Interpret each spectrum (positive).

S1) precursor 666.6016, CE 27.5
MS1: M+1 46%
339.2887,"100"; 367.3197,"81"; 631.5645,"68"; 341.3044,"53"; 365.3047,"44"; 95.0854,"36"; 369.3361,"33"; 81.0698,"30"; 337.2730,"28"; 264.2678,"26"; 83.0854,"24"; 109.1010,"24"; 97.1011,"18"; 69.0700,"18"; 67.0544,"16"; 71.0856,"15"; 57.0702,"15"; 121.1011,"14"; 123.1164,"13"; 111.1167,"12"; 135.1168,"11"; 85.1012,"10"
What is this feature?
The ion is C41H80NO5+. Likely class: Glycerolipids. Estimated probability 1.00. Retention time: 1334 s.
Assigned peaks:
- 631.5645 C41H75O4+ loss of H2O + NH3
- 369.3361 C23H45O3+
- 367.3197 C23H43O3+
- 365.3047 C23H41O3+
- 341.3044 C21H41O3+
- 339.2887 C21H39O3+
- 337.2730 C21H37O3+
- 264.2678 C18H34N+
- 135.1168 C10H15+
- 123.1164 C9H15+
- 121.1011 C9H13+
- 111.1167 C8H15+
- 109.1010 C8H13+
- 97.1011 C7H13+
- 95.0854 C7H11+
- 85.1012 C6H13+
- 83.0854 C6H11+
- 81.0698 C6H9+
- 71.0856 C5H11+
- 69.0700 C5H9+
- 67.0544 C5H7+
- 57.0702 C4H9+

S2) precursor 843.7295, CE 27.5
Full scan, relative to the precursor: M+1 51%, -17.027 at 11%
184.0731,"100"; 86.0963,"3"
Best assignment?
The ion is C49H100N2O6P+. Estimated probability 0.99. Retention time: 1335 s.

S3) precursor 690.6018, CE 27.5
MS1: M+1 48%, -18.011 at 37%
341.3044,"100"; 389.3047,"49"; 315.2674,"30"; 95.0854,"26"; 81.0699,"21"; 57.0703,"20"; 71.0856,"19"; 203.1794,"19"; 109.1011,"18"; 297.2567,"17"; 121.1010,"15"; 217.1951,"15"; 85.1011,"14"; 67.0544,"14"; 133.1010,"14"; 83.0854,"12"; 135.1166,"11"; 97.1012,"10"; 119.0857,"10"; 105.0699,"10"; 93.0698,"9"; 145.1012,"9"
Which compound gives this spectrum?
diacylglycerol; DG 18:0_22:4; C43H76O5; [M+NH4]+. Retention time: 1319 s.
Assigned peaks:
- 389.3047 C25H41O3+
- 341.3044 C21H41O3+
- 315.2674 C22H35O+
- 297.2567 C22H33+
- 217.1951 C16H25+
- 203.1794 C15H23+
- 145.1012 C11H13+
- 135.1166 C10H15+
- 133.1010 C10H13+
- 121.1010 C9H13+
- 119.0857 C9H11+
- 109.1011 C8H13+
- 105.0699 C8H9+
- 97.1012 C7H13+
- 95.0854 C7H11+
- 93.0698 C7H9+
- 85.1011 C6H13+
- 83.0854 C6H11+
- 81.0699 C6H9+
- 71.0856 C5H11+
- 67.0544 C5H7+
- 57.0703 C4H9+

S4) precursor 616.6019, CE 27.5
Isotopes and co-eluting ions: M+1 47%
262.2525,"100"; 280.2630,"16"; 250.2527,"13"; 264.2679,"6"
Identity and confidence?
The ion is C41H78NO2+. Likely class: Fatty Acyls. Estimated probability 0.99. Retention time: 1321 s.
Assigned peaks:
- 280.2630 C18H34NO+
- 264.2679 C18H34N+
- 262.2525 C18H32N+
- 250.2527 C17H32N+

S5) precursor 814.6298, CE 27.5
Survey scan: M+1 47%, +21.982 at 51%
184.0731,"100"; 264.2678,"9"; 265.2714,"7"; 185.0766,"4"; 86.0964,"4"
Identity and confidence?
Lipid: PC 38:2 (C46H88NO8P, [M+H]+). Retention time: 1328 s.
Assigned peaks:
- 264.2678 C18H34N+

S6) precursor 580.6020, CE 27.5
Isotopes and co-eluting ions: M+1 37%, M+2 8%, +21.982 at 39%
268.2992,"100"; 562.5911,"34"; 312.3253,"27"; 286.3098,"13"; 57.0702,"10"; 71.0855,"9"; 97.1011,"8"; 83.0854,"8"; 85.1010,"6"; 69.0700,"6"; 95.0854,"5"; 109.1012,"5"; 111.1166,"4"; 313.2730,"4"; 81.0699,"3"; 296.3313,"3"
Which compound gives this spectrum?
Ion C38H78NO2+, likely [M+H]+ of C38H77NO2; structure open. Estimated probability 0.90. Retention time: 1337 s.
Assigned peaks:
- 562.5911 C38H76NO+ loss of H2O
- 312.3253 C20H42NO+
- 286.3098 C18H40NO+
- 268.2992 C18H38N+
- 111.1166 C8H15+
- 109.1012 C8H13+
- 97.1011 C7H13+
- 95.0854 C7H11+
- 85.1010 C6H13+
- 83.0854 C6H11+
- 71.0855 C5H11+
- 69.0700 C5H9+
- 57.0702 C4H9+
Chance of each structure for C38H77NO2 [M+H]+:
- N-[(2S,3R)-3-hydroxyoctadecan-2-yl]icosanamide, CCCCCCCCCCCCCCCCCCCC(=O)NC(C)C(O)CCCCCCCCCCCCCCC 0.28
- N-(1-hydroxyoctadecan-2-yl)icosanamide, CCCCCCCCCCCCCCCCCCCC(=O)NC(CO)CCCCCCCCCCCCCCCC 0.07
- something else 0.65

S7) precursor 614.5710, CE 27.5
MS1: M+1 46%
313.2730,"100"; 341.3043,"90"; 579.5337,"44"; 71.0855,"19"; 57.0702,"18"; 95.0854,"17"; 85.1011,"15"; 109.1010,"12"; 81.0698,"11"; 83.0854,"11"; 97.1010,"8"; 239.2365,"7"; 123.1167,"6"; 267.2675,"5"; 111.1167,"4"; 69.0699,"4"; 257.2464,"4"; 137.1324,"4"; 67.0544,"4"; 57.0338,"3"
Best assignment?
[M+NH4]+ of DG 16:0_18:0, C37H72O5 (rule-based lipid annotation). Retention time: 1328 s.
Assigned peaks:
- 579.5337 C37H71O4+ loss of H2O + NH3
- 341.3043 C21H41O3+
- 313.2730 C19H37O3+
- 267.2675 C18H35O+
- 239.2365 C16H31O+
- 123.1167 C9H15+
- 111.1167 C8H15+
- 109.1010 C8H13+
- 97.1010 C7H13+
- 95.0854 C7H11+
- 85.1011 C6H13+
- 83.0854 C6H11+
- 81.0698 C6H9+
- 71.0855 C5H11+
- 69.0699 C5H9+
- 57.0702 C4H9+

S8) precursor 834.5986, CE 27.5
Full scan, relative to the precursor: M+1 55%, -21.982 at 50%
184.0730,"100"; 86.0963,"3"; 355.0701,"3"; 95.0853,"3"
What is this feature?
[M+H]+ of PC 40:6, C48H84NO8P (rule-based lipid annotation). Retention time: 1328 s.

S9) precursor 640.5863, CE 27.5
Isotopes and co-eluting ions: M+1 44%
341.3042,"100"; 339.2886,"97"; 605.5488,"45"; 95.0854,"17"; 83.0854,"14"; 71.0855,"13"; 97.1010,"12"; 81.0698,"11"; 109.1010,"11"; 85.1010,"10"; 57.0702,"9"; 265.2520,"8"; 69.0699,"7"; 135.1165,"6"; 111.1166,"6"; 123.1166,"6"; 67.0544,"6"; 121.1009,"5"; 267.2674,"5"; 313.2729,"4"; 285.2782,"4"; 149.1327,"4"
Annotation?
diacylglycerol; DG 18:0_18:1; C39H74O5; [M+NH4]+. Retention time: 1331 s.
Assigned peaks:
- 605.5488 C39H73O4+ loss of H2O + NH3
- 341.3042 C21H41O3+
- 339.2886 C21H39O3+
- 267.2674 C18H35O+
- 265.2520 C18H33O+
- 135.1165 C10H15+
- 123.1166 C9H15+
- 121.1009 C9H13+
- 111.1166 C8H15+
- 109.1010 C8H13+
- 97.1010 C7H13+
- 95.0854 C7H11+
- 85.1010 C6H13+
- 83.0854 C6H11+
- 81.0698 C6H9+
- 71.0855 C5H11+
- 69.0699 C5H9+
- 67.0544 C5H7+
- 57.0702 C4H9+

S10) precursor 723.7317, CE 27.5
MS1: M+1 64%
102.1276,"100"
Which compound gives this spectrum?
Best formula C46H94N2O3 as [M+H]+; not identified further. Retention time: 1333 s.
Assigned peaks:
- 102.1276 C6H16N+

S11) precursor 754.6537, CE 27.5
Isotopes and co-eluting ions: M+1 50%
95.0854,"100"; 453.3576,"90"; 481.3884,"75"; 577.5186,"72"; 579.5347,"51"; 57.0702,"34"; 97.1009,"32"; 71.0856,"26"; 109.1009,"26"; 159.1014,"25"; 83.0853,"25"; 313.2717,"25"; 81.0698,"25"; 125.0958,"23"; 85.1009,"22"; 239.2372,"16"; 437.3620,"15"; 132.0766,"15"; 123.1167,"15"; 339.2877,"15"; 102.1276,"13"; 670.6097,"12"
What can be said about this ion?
The ion is C45H88NO7+. Likely class: Glycerolipids. Estimated probability 0.96. Retention time: 1336 s.
Assigned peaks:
- 579.5347 C37H71O4+
- 577.5186 C37H69O4+
- 481.3884 C29H53O5+
- 453.3576 C27H49O5+
- 437.3620 C27H49O4+
- 339.2877 C21H39O3+
- 239.2372 C16H31O+
- 159.1014 C8H15O3+
- 125.0958 C8H13O+
- 123.1167 C9H15+
- 109.1009 C8H13+
- 97.1009 C7H13+
- 95.0854 C7H11+
- 85.1009 C6H13+
- 83.0853 C6H11+
- 81.0698 C6H9+
- 71.0856 C5H11+
- 57.0702 C4H9+

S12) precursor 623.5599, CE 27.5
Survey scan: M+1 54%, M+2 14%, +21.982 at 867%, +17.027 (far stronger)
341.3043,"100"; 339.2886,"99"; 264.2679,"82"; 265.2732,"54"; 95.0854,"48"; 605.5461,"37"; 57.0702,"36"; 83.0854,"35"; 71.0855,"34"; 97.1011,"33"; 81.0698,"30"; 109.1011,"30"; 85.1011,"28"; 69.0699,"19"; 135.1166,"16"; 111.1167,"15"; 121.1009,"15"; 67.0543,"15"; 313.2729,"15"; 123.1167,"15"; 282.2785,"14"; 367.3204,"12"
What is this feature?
Tentative composition C39H75O5+. Retention time: 1327 s.
Assigned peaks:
- 367.3204 C23H43O3+
- 341.3043 C21H41O3+
- 339.2886 C21H39O3+
- 313.2729 C19H37O3+
- 135.1166 C10H15+
- 123.1167 C9H15+
- 121.1009 C9H13+
- 111.1167 C8H15+
- 109.1011 C8H13+
- 97.1011 C7H13+
- 95.0854 C7H11+
- 85.1011 C6H13+
- 83.0854 C6H11+
- 81.0698 C6H9+
- 71.0855 C5H11+
- 69.0699 C5H9+
- 67.0543 C5H7+
- 57.0702 C4H9+

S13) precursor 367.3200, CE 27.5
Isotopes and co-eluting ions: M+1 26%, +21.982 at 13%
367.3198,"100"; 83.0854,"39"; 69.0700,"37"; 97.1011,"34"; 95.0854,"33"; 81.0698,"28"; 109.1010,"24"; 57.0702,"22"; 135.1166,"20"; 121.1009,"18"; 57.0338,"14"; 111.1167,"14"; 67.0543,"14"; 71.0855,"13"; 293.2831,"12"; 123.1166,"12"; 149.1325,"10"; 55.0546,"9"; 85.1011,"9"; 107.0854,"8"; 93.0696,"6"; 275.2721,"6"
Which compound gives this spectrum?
The ion is C23H43O3+. Likely class: Glycerolipids. Estimated probability 1.00. Retention time: 1325 s.
Assigned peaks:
- 367.3198 precursor
- 293.2831 C20H37O+ loss of C3H6O2
- 275.2721 C20H35+ loss of C3H8O3
- 149.1325 C11H17+
- 135.1166 C10H15+
- 123.1166 C9H15+
- 121.1009 C9H13+
- 111.1167 C8H15+
- 109.1010 C8H13+
- 107.0854 C8H11+
- 97.1011 C7H13+
- 95.0854 C7H11+
- 93.0696 C7H9+
- 85.1011 C6H13+
- 83.0854 C6H11+
- 81.0698 C6H9+
- 71.0855 C5H11+
- 69.0700 C5H9+
- 67.0543 C5H7+
- 57.0702 C4H9+
- 57.0338 C3H5O+
- 55.0546 C4H7+

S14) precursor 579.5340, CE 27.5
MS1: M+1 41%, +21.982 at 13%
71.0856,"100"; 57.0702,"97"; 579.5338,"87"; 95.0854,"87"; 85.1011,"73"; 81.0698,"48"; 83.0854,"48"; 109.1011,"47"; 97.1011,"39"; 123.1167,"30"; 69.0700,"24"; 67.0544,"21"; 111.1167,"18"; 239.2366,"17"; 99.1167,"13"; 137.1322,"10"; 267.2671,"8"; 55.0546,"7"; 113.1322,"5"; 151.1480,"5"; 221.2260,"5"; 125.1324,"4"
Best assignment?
The ion is C37H71O4+. Likely class: Glycerolipids. Estimated probability 1.00. Retention time: 1326 s.
Assigned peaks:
- 579.5338 precursor
- 267.2671 C18H35O+
- 239.2366 C16H31O+
- 221.2260 C16H29+
- 151.1480 C11H19+
- 137.1322 C10H17+
- 125.1324 C9H17+
- 123.1167 C9H15+
- 113.1322 C8H17+
- 111.1167 C8H15+
- 109.1011 C8H13+
- 99.1167 C7H15+
- 97.1011 C7H13+
- 95.0854 C7H11+
- 85.1011 C6H13+
- 83.0854 C6H11+
- 81.0698 C6H9+
- 71.0856 C5H11+
- 69.0700 C5H9+
- 67.0544 C5H7+
- 57.0702 C4H9+
- 55.0546 C4H7+

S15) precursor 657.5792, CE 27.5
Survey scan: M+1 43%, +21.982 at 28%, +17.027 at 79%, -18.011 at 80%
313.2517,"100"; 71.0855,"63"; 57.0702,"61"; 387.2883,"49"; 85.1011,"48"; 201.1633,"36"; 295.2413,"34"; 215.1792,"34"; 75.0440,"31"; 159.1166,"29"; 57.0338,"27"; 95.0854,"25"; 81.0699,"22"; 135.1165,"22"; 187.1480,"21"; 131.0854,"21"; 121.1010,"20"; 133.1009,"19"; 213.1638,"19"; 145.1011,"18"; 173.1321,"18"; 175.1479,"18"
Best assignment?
The ion is C43H77O4+. Likely class: Glycerolipids. Estimated probability 1.00. Retention time: 1329 s.
Assigned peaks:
- 387.2883 C25H39O3+
- 313.2517 C22H33O+
- 295.2413 C22H31+
- 215.1792 C16H23+
- 213.1638 C16H21+
- 201.1633 C15H21+
- 187.1480 C14H19+
- 175.1479 C13H19+
- 173.1321 C13H17+
- 159.1166 C12H15+
- 145.1011 C11H13+
- 135.1165 C10H15+
- 133.1009 C10H13+
- 131.0854 C10H11+
- 121.1010 C9H13+
- 95.0854 C7H11+
- 85.1011 C6H13+
- 81.0699 C6H9+
- 75.0440 C3H7O2+
- 71.0855 C5H11+
- 57.0702 C4H9+
- 57.0338 C3H5O+

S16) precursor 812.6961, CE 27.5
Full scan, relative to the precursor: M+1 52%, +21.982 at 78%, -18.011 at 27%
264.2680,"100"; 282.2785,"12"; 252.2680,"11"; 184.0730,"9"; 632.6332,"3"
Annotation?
Lipid: HexCer 18:1;O2/24:0 (C48H93NO8, [M+H]+). Retention time: 1323 s.
Assigned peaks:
- 282.2785 C18H36NO+
- 264.2680 C18H34N+
- 252.2680 C17H34N+

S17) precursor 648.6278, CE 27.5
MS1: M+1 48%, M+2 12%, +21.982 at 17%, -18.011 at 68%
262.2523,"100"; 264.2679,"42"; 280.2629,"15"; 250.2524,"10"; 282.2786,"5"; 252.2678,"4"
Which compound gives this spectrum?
Fragments are those of a ceramide. Mass fits Cer 42:2;O2, C42H81NO3, as [M+H]+. Retention time: 1340 s.
Assigned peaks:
- 282.2786 C18H36NO+
- 280.2629 C18H34NO+
- 264.2679 C18H34N+
- 262.2523 C18H32N+
- 252.2678 C17H34N+
- 250.2524 C17H32N+

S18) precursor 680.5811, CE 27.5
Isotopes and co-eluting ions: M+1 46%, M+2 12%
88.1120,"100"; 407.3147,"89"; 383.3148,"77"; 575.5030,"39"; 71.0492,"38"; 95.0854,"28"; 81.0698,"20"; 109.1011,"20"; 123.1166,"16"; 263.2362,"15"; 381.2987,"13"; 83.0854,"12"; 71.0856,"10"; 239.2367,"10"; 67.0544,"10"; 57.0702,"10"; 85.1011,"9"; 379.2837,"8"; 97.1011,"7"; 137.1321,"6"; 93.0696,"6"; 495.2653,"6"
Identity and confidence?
The ion is C41H78NO6+. Likely class: Glycerolipids. Estimated probability 0.99. Retention time: 1328 s.
Assigned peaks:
- 575.5030 C37H67O4+
- 407.3147 C25H43O4+
- 383.3148 C23H43O4+
- 381.2987 C23H41O4+
- 379.2837 C23H39O4+
- 263.2362 C18H31O+
- 239.2367 C16H31O+
- 137.1321 C10H17+
- 123.1166 C9H15+
- 109.1011 C8H13+
- 97.1011 C7H13+
- 95.0854 C7H11+
- 93.0696 C7H9+
- 85.1011 C6H13+
- 83.0854 C6H11+
- 81.0698 C6H9+
- 71.0856 C5H11+
- 71.0492 C4H7O+
- 67.0544 C5H7+
- 57.0702 C4H9+

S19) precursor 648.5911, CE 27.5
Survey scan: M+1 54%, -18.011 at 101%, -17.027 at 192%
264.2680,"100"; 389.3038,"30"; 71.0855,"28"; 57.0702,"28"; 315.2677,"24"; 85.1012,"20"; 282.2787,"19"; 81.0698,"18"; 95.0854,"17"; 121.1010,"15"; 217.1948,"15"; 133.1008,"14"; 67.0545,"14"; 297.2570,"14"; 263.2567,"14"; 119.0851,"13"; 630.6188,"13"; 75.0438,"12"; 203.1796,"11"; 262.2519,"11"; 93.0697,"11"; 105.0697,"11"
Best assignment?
The ion is C41H78NO4+. Another ion of the same compound would help confirm this. Estimated probability 0.95. Retention time: 1324 s.
Assigned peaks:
- 315.2677 C22H35O+
- 297.2570 C22H33+
- 282.2787 C18H36NO+
- 264.2680 C18H34N+
- 262.2519 C18H32N+
- 217.1948 C16H25+
- 203.1796 C15H23+
- 133.1008 C10H13+
- 121.1010 C9H13+
- 119.0851 C9H11+
- 105.0697 C8H9+
- 95.0854 C7H11+
- 93.0697 C7H9+
- 85.1012 C6H13+
- 81.0698 C6H9+
- 75.0438 C3H7O2+
- 71.0855 C5H11+
- 67.0545 C5H7+
- 57.0702 C4H9+

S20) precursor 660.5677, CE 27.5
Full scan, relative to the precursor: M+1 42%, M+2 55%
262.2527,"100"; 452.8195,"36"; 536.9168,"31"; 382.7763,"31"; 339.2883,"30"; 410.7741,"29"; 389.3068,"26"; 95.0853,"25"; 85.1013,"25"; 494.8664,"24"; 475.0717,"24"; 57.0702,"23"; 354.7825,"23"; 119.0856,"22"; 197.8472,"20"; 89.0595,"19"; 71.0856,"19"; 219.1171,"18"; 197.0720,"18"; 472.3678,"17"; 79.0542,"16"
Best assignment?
[M+K]+ of Cer 40:1;O2, C40H79NO3. Another ion of the same compound would help confirm this. Estimated probability 0.91. Retention time: 1334 s.
Assigned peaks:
- 339.2883 C21H39O3+
- 262.2527 C18H32N+
- 197.0720 C12H14K+
- 119.0856 C9H11+
- 95.0853 C7H11+
- 85.1013 C6H13+
- 79.0542 C6H7+
- 71.0856 C5H11+
- 57.0702 C4H9+

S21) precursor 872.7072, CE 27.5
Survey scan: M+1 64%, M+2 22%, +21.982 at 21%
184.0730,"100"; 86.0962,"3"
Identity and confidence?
Ion C50H99NO8P+, likely [M+H]+ of C50H98NO8P; structure open. Likely class: Glycerophospholipids. Estimated probability 1.00. Retention time: 1332 s.

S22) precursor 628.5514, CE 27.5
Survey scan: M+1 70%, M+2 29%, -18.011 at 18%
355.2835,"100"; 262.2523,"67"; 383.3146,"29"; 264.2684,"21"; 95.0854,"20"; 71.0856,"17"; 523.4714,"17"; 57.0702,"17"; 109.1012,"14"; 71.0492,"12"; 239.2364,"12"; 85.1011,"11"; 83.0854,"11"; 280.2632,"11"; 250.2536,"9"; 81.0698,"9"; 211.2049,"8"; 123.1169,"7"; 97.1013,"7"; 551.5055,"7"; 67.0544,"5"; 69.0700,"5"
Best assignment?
The ion is C37H74NO6+. Likely class: Glycerolipids. Estimated probability 0.94. Retention time: 1319 s.
Assigned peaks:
- 523.4714 C33H63O4+
- 383.3146 C23H43O4+
- 355.2835 C21H39O4+
- 280.2632 C18H34NO+
- 264.2684 C18H34N+
- 262.2523 C18H32N+
- 239.2364 C16H31O+
- 211.2049 C14H27O+
- 123.1169 C9H15+
- 109.1012 C8H13+
- 97.1013 C7H13+
- 95.0854 C7H11+
- 85.1011 C6H13+
- 83.0854 C6H11+
- 81.0698 C6H9+
- 71.0856 C5H11+
- 71.0492 C4H7O+
- 69.0700 C5H9+
- 67.0544 C5H7+
- 57.0702 C4H9+

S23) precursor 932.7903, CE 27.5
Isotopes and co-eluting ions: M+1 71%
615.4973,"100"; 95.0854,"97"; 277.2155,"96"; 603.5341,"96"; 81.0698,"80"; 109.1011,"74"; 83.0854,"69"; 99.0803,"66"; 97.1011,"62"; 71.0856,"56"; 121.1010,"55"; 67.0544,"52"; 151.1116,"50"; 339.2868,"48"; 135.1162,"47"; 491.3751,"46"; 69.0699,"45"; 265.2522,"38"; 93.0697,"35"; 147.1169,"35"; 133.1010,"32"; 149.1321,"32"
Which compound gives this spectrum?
The ion is C57H106NO8+. Likely class: Glycerolipids. Estimated probability 0.96. Retention time: 1332 s.
Assigned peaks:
- 615.4973 C39H67O5+
- 603.5341 C39H71O4+
- 491.3751 C33H49NO2+•
- 277.2155 C18H29O2+
- 265.2522 C18H33O+
- 151.1116 C10H15O+
- 149.1321 C11H17+
- 147.1169 C11H15+
- 135.1162 C10H15+
- 133.1010 C10H13+
- 121.1010 C9H13+
- 109.1011 C8H13+
- 99.0803 C6H11O+
- 97.1011 C7H13+
- 95.0854 C7H11+
- 93.0697 C7H9+
- 83.0854 C6H11+
- 81.0698 C6H9+
- 71.0856 C5H11+
- 69.0699 C5H9+
- 67.0544 C5H7+

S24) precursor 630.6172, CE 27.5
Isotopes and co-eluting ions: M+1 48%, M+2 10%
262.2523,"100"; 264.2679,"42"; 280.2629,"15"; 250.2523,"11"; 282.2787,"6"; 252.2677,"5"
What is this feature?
Cer 42:2;O2, C42H81NO3, [M+H-H2O]+; ceramide by its class-specific fragments. Sum composition; the individual chains are not resolved. Retention time: 1340 s.
Assigned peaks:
- 282.2787 C18H36NO+
- 280.2629 C18H34NO+
- 264.2679 C18H34N+
- 262.2523 C18H32N+
- 252.2677 C17H34N+
- 250.2523 C17H32N+

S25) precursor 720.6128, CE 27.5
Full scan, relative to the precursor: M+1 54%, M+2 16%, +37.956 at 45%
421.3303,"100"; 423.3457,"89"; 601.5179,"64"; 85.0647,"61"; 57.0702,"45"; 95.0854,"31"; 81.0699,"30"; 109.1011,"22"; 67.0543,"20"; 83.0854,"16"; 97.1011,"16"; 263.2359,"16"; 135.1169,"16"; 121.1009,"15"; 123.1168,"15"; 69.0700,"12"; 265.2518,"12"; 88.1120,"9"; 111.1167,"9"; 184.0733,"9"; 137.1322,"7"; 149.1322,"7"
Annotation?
The ion is C44H82NO6+. Likely class: Glycerolipids. Estimated probability 0.99. Retention time: 1339 s.
Assigned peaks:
- 601.5179 C39H69O4+
- 423.3457 C26H47O4+
- 421.3303 C26H45O4+
- 265.2518 C18H33O+
- 263.2359 C18H31O+
- 149.1322 C11H17+
- 137.1322 C10H17+
- 135.1169 C10H15+
- 123.1168 C9H15+
- 121.1009 C9H13+
- 111.1167 C8H15+
- 109.1011 C8H13+
- 97.1011 C7H13+
- 95.0854 C7H11+
- 85.0647 C5H9O+
- 83.0854 C6H11+
- 81.0699 C6H9+
- 69.0700 C5H9+
- 67.0543 C5H7+
- 57.0702 C4H9+

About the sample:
Instrument: Thermo Q Exactive Orbitrap
Run type: pooled QC
Method: positive mode
This injection: chromatography: Reversed phase; Imtakt Cadenza CD-C18 (150 x 2.1mm, 3um); sample source: Heart; treatment: High Fat Diet
Project: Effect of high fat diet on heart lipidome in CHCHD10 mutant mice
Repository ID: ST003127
